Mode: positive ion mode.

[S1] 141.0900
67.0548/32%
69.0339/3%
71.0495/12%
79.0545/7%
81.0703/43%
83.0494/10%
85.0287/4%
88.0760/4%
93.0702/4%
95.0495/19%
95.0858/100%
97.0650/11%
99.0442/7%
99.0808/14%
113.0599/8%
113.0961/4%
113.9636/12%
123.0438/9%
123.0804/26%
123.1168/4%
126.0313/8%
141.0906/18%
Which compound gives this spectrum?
Ion formula C8H13O2+; adduct and structure open. Estimated probability 1.00. Retention time: 3.7 min.
Assigned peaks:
  67.0548: C5H7+
  71.0495: C4H7O+
  79.0545: C6H7+
  81.0703: C6H9+
  83.0494: C5H7O+
  95.0495: C6H7O+
  95.0858: C7H11+
  97.0650: C6H9O+
  99.0442: C5H7O2+
  99.0808: C6H11O+
  113.0599: C6H9O2+
  123.0804: C8H11O+
  141.0906: C8H13O2+ (precursor)

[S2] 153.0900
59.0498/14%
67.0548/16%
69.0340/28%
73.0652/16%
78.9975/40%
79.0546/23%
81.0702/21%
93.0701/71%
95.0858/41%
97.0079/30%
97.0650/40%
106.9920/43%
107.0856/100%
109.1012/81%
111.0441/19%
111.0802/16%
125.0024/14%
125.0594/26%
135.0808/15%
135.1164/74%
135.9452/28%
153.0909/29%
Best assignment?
Ion formula C9H13O2+; adduct and structure open. Estimated probability 1.00. Retention time: 3.8 min.
Assigned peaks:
  59.0498: C3H7O+
  67.0548: C5H7+
  69.0340: C4H5O+
  73.0652: C4H9O+
  79.0546: C6H7+
  81.0702: C6H9+
  93.0701: C7H9+
  95.0858: C7H11+
  97.0650: C6H9O+
  107.0856: C8H11+
  109.1012: C8H13+
  111.0441: C6H7O2+
  111.0802: C7H11O+
  125.0594: C7H9O2+
  135.0808: C9H11O+
  153.0909: C9H13O2+ (precursor)

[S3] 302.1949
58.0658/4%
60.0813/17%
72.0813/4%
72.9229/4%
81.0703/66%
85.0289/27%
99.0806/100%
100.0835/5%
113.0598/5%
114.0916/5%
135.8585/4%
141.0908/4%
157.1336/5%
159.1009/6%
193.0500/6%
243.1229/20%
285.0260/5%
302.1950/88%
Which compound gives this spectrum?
C15H28NO5+; most likely C15H27NO5 as [M+H]+. No structure assigned. Estimated probability 0.92. Retention time: 3.8 min.
Assigned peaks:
  58.0658: C3H8N+
  60.0813: C3H10N+
  81.0703: C6H9+
  85.0289: C4H5O2+
  99.0806: C6H11O+
  113.0598: C6H9O2+
  114.0916: C6H12NO+
  141.0908: C8H13O2+
  159.1009: C8H15O3+
  243.1229: C12H19O5+
  302.1950: C15H28NO5+ (precursor)
Possible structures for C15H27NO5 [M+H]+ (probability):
  CC1CCCC(CC(=O)OC(CC(=O)[O-])C[N+](C)(C)C)O1 (in silico), p=0.12
  CCC1CCC(CC(=O)OC(CC(=O)[O-])C[N+](C)(C)C)O1 (in silico), p=0.03
  something else, p=0.85

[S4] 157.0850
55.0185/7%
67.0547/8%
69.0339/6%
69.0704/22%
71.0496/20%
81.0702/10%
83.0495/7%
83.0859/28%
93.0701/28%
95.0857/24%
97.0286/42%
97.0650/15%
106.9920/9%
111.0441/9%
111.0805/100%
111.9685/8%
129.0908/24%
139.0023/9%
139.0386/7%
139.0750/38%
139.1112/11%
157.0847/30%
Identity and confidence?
C8H13O3+; most likely C8H12O3 as [M+H]+. No structure assigned. Estimated probability 0.81. Retention time: 3.9 min.
Assigned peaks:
  55.0185: C3H3O+
  67.0547: C5H7+
  69.0339: C4H5O+
  69.0704: C5H9+
  71.0496: C4H7O+
  81.0702: C6H9+
  83.0495: C5H7O+
  83.0859: C6H11+
  93.0701: C7H9+
  95.0857: C7H11+
  97.0286: C5H5O2+
  97.0650: C6H9O+
  111.0441: C6H7O2+
  111.0805: C7H11O+
  129.0908: C7H13O2+
  139.0750: C8H11O2+
  157.0847: C8H13O3+ (precursor)

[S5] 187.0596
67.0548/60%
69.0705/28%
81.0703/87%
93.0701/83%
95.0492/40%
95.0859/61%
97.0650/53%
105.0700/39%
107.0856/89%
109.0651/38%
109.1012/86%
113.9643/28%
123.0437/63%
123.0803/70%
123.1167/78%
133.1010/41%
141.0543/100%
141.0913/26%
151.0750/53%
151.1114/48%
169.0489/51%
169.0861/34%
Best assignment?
C8H11O5+; most likely C8H10O5 as [M+H]+. No structure assigned. Estimated probability 0.77. Retention time: 3.9 min.
Assigned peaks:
  67.0548: C5H7+
  69.0705: C5H9+
  81.0703: C6H9+
  95.0492: C6H7O+
  97.0650: C6H9O+
  109.0651: C7H9O+
  123.0437: C7H7O2+
  141.0543: C7H9O3+
  169.0489: C8H9O4+

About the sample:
Organisms in the study include: Bacteria, Fungi
Acquired on: Q Exactive Plus
Preparation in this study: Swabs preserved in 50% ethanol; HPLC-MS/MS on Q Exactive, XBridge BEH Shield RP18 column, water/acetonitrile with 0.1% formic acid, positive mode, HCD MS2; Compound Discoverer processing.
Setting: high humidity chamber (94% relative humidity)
Material: building material coupon swab
Study: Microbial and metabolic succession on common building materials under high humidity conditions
Keywords: metabolomics, built environment
